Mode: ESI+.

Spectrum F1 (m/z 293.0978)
88.039:2[C3H6NO2+] 114.054:4[C5H8NO2+ (C5H9NO6 lost)] 132.065:32[C5H10NO3+ (C5H7NO5 lost)] 133.070:2 160.060:100[C6H10NO4+ (*CCN(CC(=O)O)CC(=O)O)] 161.062:7 247.092:3[C9H15N2O6+ (CH2O2 lost)] 293.098:30[C10H17N2O8+ (precursor)]
Call: EDTA, C10H16N2O8, [M+H]+, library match (level 2). SMILES O=C(O)CN(CCN(CC(=O)O)CC(=O)O)CC(=O)O Stereochemistry is not determined. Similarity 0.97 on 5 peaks. Observed at 18 s.

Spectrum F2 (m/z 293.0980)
88.038:1[C3H6NO2+] 114.055:2[C5H8NO2+ (C5H9NO6 lost)] 132.065:32[C5H10NO3+ (C5H7NO5 lost)] 133.069:2 160.060:100[C6H10NO4+ (*CCN(CC(=O)O)CC(=O)O)] 161.063:6 247.093:4[C9H15N2O6+ (CH2O2 lost)] 293.099:42[C10H17N2O8+ (precursor)]
Call: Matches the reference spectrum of EDTA. Formula C10H16N2O8, ion [M+H]+, structure O=C(O)CN(CCN(CC(=O)O)CC(=O)O)CC(=O)O. No standard was run, so an isomer is possible. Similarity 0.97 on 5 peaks. Observed at 19 s.

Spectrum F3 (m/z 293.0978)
88.040:1[C3H6NO2+] 114.053:2[C5H8NO2+ (C5H9NO6 lost)] 132.065:28[C5H10NO3+ (C5H7NO5 lost)] 133.067:1 160.060:100[C6H10NO4+ (*CCN(CC(=O)O)CC(=O)O)] 161.063:8 247.092:5[C9H15N2O6+ (CH2O2 lost)] 293.098:36[C10H17N2O8+ (precursor)]
Call: Neutral formula C10H16N2O8 ([M+H]+); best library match EDTA, SMILES O=C(O)CN(CCN(CC(=O)O)CC(=O)O)CC(=O)O. Isomers are not excluded. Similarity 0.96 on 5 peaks. Observed at 20 s.

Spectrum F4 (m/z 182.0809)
119.049:8[C8H7O+ (CH5NO2 lost)] 123.045:25[C7H7O2+ (C2H5NO lost)] 136.075:99[C8H10NO+ (CH2O2 lost)] 137.081:2 137.983:1 138.100:1 147.041:12 148.051:1 164.961:1 165.054:100[C9H9O3+ (NH3 lost)] 166.060:6 182.081:57[C9H12NO3+ (precursor)]
Call: Putatively Tyrosine (C9H11NO3, [M+H]+): NC(Cc1ccc(O)cc1)C(=O)O A positional isomer or stereoisomer could give the same spectrum. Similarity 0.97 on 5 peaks. Observed at 22 s.

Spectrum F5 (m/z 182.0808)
119.049:11[C8H7O+ (CH5NO2 lost)] 123.043:19[C7H7O2+ (C2H5NO lost)] 136.075:100[C8H10NO+ (CH2O2 lost)] 137.076:5 138.087:1 147.044:13[C9H7O2+ (H2O + NH3 lost)] 148.043:1 165.055:83[C9H9O3+ (NH3 lost)] 166.058:6 182.081:49[C9H12NO3+ (precursor)]
Call: [M+H]+, C9H11NO3, NC(Cc1ccc(O)cc1)C(=O)O, Tyrosine [level 2]. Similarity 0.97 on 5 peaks. Observed at 23 s.

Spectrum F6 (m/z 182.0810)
91.054:1 118.065:1 119.049:9[C8H7O+ (CH5NO2 lost)] 123.043:24[C7H7O2+ (C2H5NO lost)] 136.075:100[C8H10NO+ (CH2O2 lost)] 137.077:9 147.044:7[C9H7O2+ (H2O + NH3 lost)] 148.049:2 149.051:2 165.054:73[C9H9O3+ (NH3 lost)] 166.056:6 167.067:1 182.080:37[C9H12NO3+ (precursor)]
Call: Putatively Tyrosine (C9H11NO3, [M+H]+): NC(Cc1ccc(O)cc1)C(=O)O Regioisomers cannot be ruled out by MS2. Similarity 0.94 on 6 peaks. Observed at 24 s.

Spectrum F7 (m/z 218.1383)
85.027:39[C4H5O2+ (C6H15NO2 lost)] 86.028:3 132.103:6[C6H14NO2+ (C4H6O2 lost)] 136.927:3 144.009:5 159.045:3 159.064:13[C7H11O4+ (C3H9N lost)] 172.095:7[C8H14NO3+ (C2H6O lost)] 175.032:13 189.086:6 218.138:100[C10H20NO4+ (precursor)]
Call: The ion is C10H20NO4+. Observed at 27 s.

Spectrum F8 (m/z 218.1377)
85.028:53[C4H5O2+ (C6H15NO2 lost)] 126.088:6 159.064:14[C7H11O4+ (C3H9N lost)] 176.995:4 189.088:6 218.138:100[C10H20NO4+ (precursor)]
Call: The ion is C10H20NO4+. Observed at 29 s.

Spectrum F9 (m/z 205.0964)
118.064:2[C8H8N+ (C3H5NO2 lost)] 131.066:1 132.081:4[C9H10N+ (C2H3NO2 lost)] 143.070:1 144.079:7[C10H10N+ (CH3NO2 lost)] 146.059:24[C9H8NO+ (C2H5NO lost)] 147.064:2 159.090:5[C10H11N2+ (CH2O2 lost)] 160.076:1 170.059:3[C11H8NO+ (H2O + NH3 lost)] 171.062:1 188.070:100[C11H10NO2+ (NH3 lost)] 189.073:11 205.094:5
Call: Putatively Tryptophan (C11H12N2O2, [M+H]+): O=C(O)C(N)Cc1c[nH]c2ccccc12 The isomer O=C(O)CNCc1c[nH]c2ccccc12 fits about as well. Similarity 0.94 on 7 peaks. Observed at 75 s.

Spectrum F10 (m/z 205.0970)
118.065:3[C8H8N+ (C3H5NO2 lost)] 132.079:2[C9H10N+ (C2H3NO2 lost)] 144.080:4[C10H10N+ (CH3NO2 lost)] 146.060:22[C9H8NO+ (C2H5NO lost)] 147.064:2 159.092:6[C10H11N2+ (CH2O2 lost)] 160.088:1 170.059:2[C11H8NO+ (H2O + NH3 lost)] 188.070:100[C11H10NO2+ (NH3 lost)] 189.073:11 205.096:7[C11H13N2O2+ (precursor)]
Call: Level 2: Tryptophan | C11H12N2O2 | [M+H]+ | [nH]1cc(CC(N)C(=O)O)c2ccccc12 The spectrum does not separate it from O=C(O)CNCc1c[nH]c2ccccc12. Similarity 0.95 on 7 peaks. Observed at 75 s.

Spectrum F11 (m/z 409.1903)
118.063:9 146.056:7[C4H8N3O3+] 170.056:10 188.070:100[C11H10NO2+] 188.141:8[C13H18N+] 189.076:40 190.793:7 205.070:9[C9H9N4O2+] 205.096:77[C11H13N2O2+] 206.099:22 288.954:8 333.010:8 363.022:10 382.034:8
Call: The ion is C22H25N4O4+. Observed at 77 s.

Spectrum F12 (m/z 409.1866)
146.059:12[C9H8NO+] 188.029:4 188.070:100[C11H10NO2+] 189.069:9[C15H9+] 205.098:61[C11H13N2O2+] 206.102:6 257.023:3 303.026:3 345.025:2
Call: The ion is C22H25N4O4+. Observed at 78 s.

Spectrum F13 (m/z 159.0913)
132.080:33[C9H10N+ (HCN lost)] 133.087:8 141.958:11 142.064:9[C10H8N+ (NH3 lost)] 159.090:100[C10H11N2+ (precursor)]
Call: Likely formula C10H10N2 ([M+H]+, ion C10H11N2+). Observed at 79 s.
Chance of each structure for C10H10N2 [M+H]+: 0.24 7-methyl-4-methylidene-3H-quinazoline, C=C1NC=Nc2cc(C)ccc21; 0.14 4-(4-methyl-2-pyridinyl)but-3-enenitrile, Cc1ccnc(C=CCC#N)c1; 0.08 naphthalene-2,7-diamine, Nc1ccc2ccc(N)cc2c1; 0.54 other

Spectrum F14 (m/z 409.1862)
132.080:8[C9H10N+] 146.062:6 188.070:66[C11H10NO2+] 189.072:24 190.076:6 205.097:100[C11H13N2O2+] 206.103:14 227.079:6[C13H11N2O2+ (C9H14N2O2 lost)] 249.061:5[C10H9N4O4+ (C12H16 lost)] 261.057:3 299.140:5 339.218:5 347.365:4 392.139:4
Call: The ion is C22H25N4O4+. Observed at 81 s.

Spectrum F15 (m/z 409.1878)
146.057:5 160.093:4 188.070:100[C11H10NO2+] 189.075:19 190.072:3 205.035:3 205.096:90[C11H13N2O2+] 206.099:14 254.886:4 257.153:4 265.110:4 285.020:4 335.158:4 335.249:4
Call: The ion is C22H25N4O4+. Observed at 82 s.

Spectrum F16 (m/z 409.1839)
130.067:3 132.080:4 144.077:3 146.060:14[C9H8NO+] 159.091:4 163.121:3 188.070:100[C11H10NO2+] 189.073:11 205.097:74[C11H13N2O2+] 205.134:5[C12H17N2O+] 206.102:4 300.156:2 392.047:2 407.175:3
Call: The ion is C22H25N4O4+. Likely class: Indoles and derivatives. Observed at 82 s.

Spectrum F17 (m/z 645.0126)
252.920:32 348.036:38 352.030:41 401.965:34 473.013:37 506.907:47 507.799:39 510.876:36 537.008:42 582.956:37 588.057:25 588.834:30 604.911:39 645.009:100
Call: Not annotated. Observed at 130 s.

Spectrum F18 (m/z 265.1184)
91.053:11[C7H7+ (C6H10N2O4 lost)] 129.066:35[C5H9N2O2+ (C8H8O2 lost)] 130.048:100[C5H8NO3+ (C8H9NO lost)] 136.074:49[C8H10NO+ (C5H7NO3 lost)] 147.069:9 219.114:10[C12H15N2O2+ (CH2O2 lost)] 247.105:4[C13H15N2O3+ (H2O lost)] 248.093:7[C13H14NO4+ (NH3 lost)]
Call: Likely formula C13H16N2O4 ([M+H]+, ion C13H17N2O4+). Observed at 131 s.
Chance of each structure for C13H16N2O4 [M+H]+: 0.17 Phenylacetylglutamine, NC(=O)CCC(NC(=O)Cc1ccccc1)C(=O)O; 0.83 other

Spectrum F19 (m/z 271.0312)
108.044:8[C6H6NO+ (C3H5N3OS2 lost)] 110.060:1 112.084:1 156.010:100[C6H6NO2S+ (*S(=O)(=O)c1ccc(N)cc1)] 157.012:10 158.004:2 166.169:2 202.127:1 255.116:1 271.032:36[C9H11N4O2S2+ (precursor)]
Call: sulfamethizole, Cc1nnc(NS(=O)(=O)c2ccc(N)cc2)s1; C9H10N4O2S2, [M+H]+. No standard was run. Observed at 147 s.
Chance of each structure for C9H10N4O2S2 [M+H]+: 0.93 sulfamethizole, Cc1nnc(NS(=O)(=O)c2ccc(N)cc2)s1; 0.07 other

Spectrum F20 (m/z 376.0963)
123.063:5 149.070:100[C8H9N2O+] 150.061:10 163.068:6 179.028:18[C8H7N2OS+ (C9H11NO4 lost)] 181.071:7 198.078:13 210.021:14[C9H8NO3S+ (C8H10N2O2 lost)] 211.022:6 213.044:6 228.033:60[C9H10NO4S+ (C8H8N2O lost)] 229.040:6 230.016:7 301.310:9
Call: C17H17N3O5S, [M+H]+: COc1ccc2[nH]c(S(=O)Cc3ncc(C(=O)O)c(OC)c3C)nc2c1 or an isomer (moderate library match). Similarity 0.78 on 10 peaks. Observed at 155 s.

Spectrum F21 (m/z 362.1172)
136.042:4[C4H10NO2S+] 149.069:23[C8H9N2O+ (*c1nc2ccc(OC)cc2[nH]1)] 150.089:17 151.099:7 166.087:7 168.101:18[C9H14NO2+ (C8H6N2O2S lost)] 169.104:4 195.021:11 214.053:10[C9H12NO3S+ (*S(=O)(=O)Cc1ncc(C)c(OC)c1C)] 268.109:4 298.154:7[C17H20N3O2+ (O2S lost)] 299.158:6 301.922:3 362.115:100[C17H20N3O4S+ (precursor)]
Call: Omeprazole sulfone, COc1ccc2nc(S(=O)(=O)Cc3ncc(C)c(OC)c3C)[nH]c2c1; C17H19N3O4S, [M+H]+. No standard was run. Observed at 181 s.
Chance of each structure for C17H19N3O4S [M+H]+: 0.90 Omeprazole sulfone, COc1ccc2nc(S(=O)(=O)Cc3ncc(C)c(OC)c3C)[nH]c2c1; 0.10 other

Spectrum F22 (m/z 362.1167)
120.080:3[C8H10N+] 136.075:4[C8H10NO+ (*c1ncc(C)c(OC)c1C)] 149.070:10[C8H9N2O+ (*c1nc2ccc(OC)cc2[nH]1)] 150.090:13[C9H12NO+ (*Cc1ncc(C)c(OC)c1C)] 151.097:7 166.084:3[C9H12NO2+ (C8H8N2O2S lost)] 167.034:1[C8H7O4+ (C9H13N3S lost)] 168.102:14[C9H14NO2+ (C8H6N2O2S lost)] 169.103:3 195.022:8 214.049:9[C12H8NO3+ (C5H12N2OS lost)] 268.136:2 298.153:11[C17H20N3O2+ (O2S lost)] 362.116:100[C17H20N3O4S+ (precursor)]
Call: Omeprazole sulfone, COc1ccc2nc(S(=O)(=O)Cc3ncc(C)c(OC)c3C)[nH]c2c1; C17H19N3O4S, [M+H]+. No standard was run. Likely class: Benzimidazoles. Observed at 183 s.
Chance of each structure for C17H19N3O4S [M+H]+: 0.93 Omeprazole sulfone, COc1ccc2nc(S(=O)(=O)Cc3ncc(C)c(OC)c3C)[nH]c2c1; 0.07 other

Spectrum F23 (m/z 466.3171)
291.122:99 292.125:9 305.113:6 319.241:8[C24H31+ (C2H13NO6 lost)] 320.229:6 337.250:36[C24H33O+ (C2H11NO5 lost)] 338.259:15 412.282:100[C26H38NO3+ (3 H2O lost)] 413.288:35 414.311:7 430.299:31 431.294:12 448.305:7[C26H42NO5+ (H2O lost)] 466.310:15[C26H44NO6+ (precursor)]
Call: Likely formula C26H43NO6 ([M+H]+, ion C26H44NO6+). Likely class: Steroids and steroid derivatives. Observed at 206 s.
Chance of each structure for C26H43NO6 [M+H]+: 0.10 glycocholic acid, CC(CCC(=O)NCC(=O)O)C1CCC2C3C(O)CC4CC(O)CCC4(C)C3CC(O)C12C; 0.07 glycohyocholic acid, CC(CCC(=O)NCC(=O)O)C1CCC2C3C(O)C(O)C4CC(O)CCC4(C)C3CCC12C; 0.05 CC(CCC(=O)NCC(=O)O)C1CCC2C3(O)CCC4CC(O)CCC4(C)C3CC(O)C12C; 0.78 other

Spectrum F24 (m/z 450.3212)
136.119:7 158.077:6 160.118:6 186.138:7 189.164:6[C14H21+] 201.166:6 215.185:7 257.193:6 292.200:6 321.258:9[C24H33+ (C2H11NO5 lost)] 339.268:26[C24H35O+ (C2H9NO4 lost)] 340.265:14 414.298:100[C26H40NO3+ (2 H2O lost)] 415.305:28
Call: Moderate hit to Glycoursodeoxycholic acid, CC(CCC(=O)NCC(=O)O)C1CCC2C3C(O)CC4CC(O)CCC4(C)C3CCC12C; C26H43NO5 as [M+H]+. The formula is firmer than the structure. The isomer glycodeoxycholic acid (CC(CCC(=O)NCC(=O)O)C1CCC2C3CCC4CC(O)CCC4(C)C3CC(O)C12C) fits about as well. Observed at 207 s.

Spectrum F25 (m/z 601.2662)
198.118:2 239.121:2 255.112:3 285.125:9[C21H17O+] 286.120:3 299.139:100 300.142:27 301.119:7 301.152:9 302.156:3 303.133:29[C16H19N2O4+] 304.139:6 599.267:3 601.273:7
Call: The ion is C33H37N4O7+. Likely class: Tetrapyrroles and derivatives. Observed at 216 s.

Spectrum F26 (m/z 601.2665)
225.102:1 243.112:3 271.141:1 285.121:8[C16H17N2O3+] 286.130:1 299.139:100 300.143:29 301.119:6 301.147:4 302.121:1 303.132:24[C16H19N2O4+] 304.138:7 601.260:8
Call: The ion is C33H37N4O7+. Observed at 217 s.

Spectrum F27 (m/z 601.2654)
232.066:2 243.117:3 271.143:4 285.128:7[C21H17O+] 298.920:2 299.138:100[C17H19N2O3+] 300.146:15 301.123:4 301.158:7[C22H21O+] 303.137:23[C21H19O2+] 304.135:5 539.067:2 555.034:2 601.266:6[C33H37N4O7+ (precursor)]
Call: The ion is C33H37N4O7+. Likely class: Tetrapyrroles and derivatives. Observed at 218 s.

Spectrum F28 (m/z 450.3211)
201.165:8[C15H21+] 215.176:4[C16H23+] 229.159:3[C16H21O+] 238.147:2 252.161:5 257.188:3[C18H25O+ (C8H19NO4 lost)] 321.254:8[C24H33+ (C2H11NO5 lost)] 339.270:17[C24H35O+ (C2H9NO4 lost)] 340.274:4 414.301:100[C26H40NO3+ (2 H2O lost)] 415.304:21 416.307:7 432.311:18[C26H42NO4+ (H2O lost)] 433.319:5
Call: Putatively Glycoursodeoxycholic acid (C26H43NO5, [M+H]+): CC(CCC(=O)NCC(=O)O)C1CCC2C3C(O)CC4CC(O)CCC4(C)C3CCC12C Ambiguous: Glycohyodeoxycholic acid (CC(CCC(=O)NCC(=O)O)C1CCC2C3CC(O)C4CC(O)CCC4(C)C3CCC12C) fits too. Observed at 223 s.

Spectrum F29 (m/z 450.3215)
76.040:2 149.131:2 158.081:3[C7H12NO3+] 175.150:3 201.163:5[C15H21+] 215.177:4[C16H23+] 321.257:6[C24H33+ (C2H11NO5 lost)] 339.269:14[C24H35O+ (C2H9NO4 lost)] 340.271:4 414.301:100[C26H40NO3+ (2 H2O lost)] 415.304:29 416.312:6 432.311:23[C26H42NO4+ (H2O lost)] 433.317:6
Call: Putatively Glycoursodeoxycholic acid (C26H43NO5, [M+H]+): CC(CCC(=O)NCC(=O)O)C1CCC2C3C(O)CC4CC(O)CCC4(C)C3CCC12C The spectrum does not separate it from Glycohyodeoxycholic acid (CC(CCC(=O)NCC(=O)O)C1CCC2C3CC(O)C4CC(O)CCC4(C)C3CCC12C). Observed at 224 s.

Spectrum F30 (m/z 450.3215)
149.131:2 158.083:4 175.147:3[C13H19+] 215.179:5[C16H23+] 238.145:4 321.256:5[C24H33+ (C2H11NO5 lost)] 322.261:2 339.267:15[C24H35O+ (C2H9NO4 lost)] 340.269:4 414.301:100[C26H40NO3+ (2 H2O lost)] 415.305:25 416.305:3 432.310:22[C26H42NO4+ (H2O lost)] 433.312:8
Call: Neutral formula C26H43NO5 ([M+H]+); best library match Glycoursodeoxycholic acid, SMILES CC(CCC(=O)NCC(=O)O)C1CCC2C3C(O)CC4CC(O)CCC4(C)C3CCC12C. The spectrum does not separate it from Glycohyodeoxycholic acid (CC(CCC(=O)NCC(=O)O)C1CCC2C3CC(O)C4CC(O)CCC4(C)C3CCC12C). Observed at 225 s.

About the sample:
Organism or sample type: Homo sapiens
MS platform: maXis
Data set: DrugMetabolism
Tags: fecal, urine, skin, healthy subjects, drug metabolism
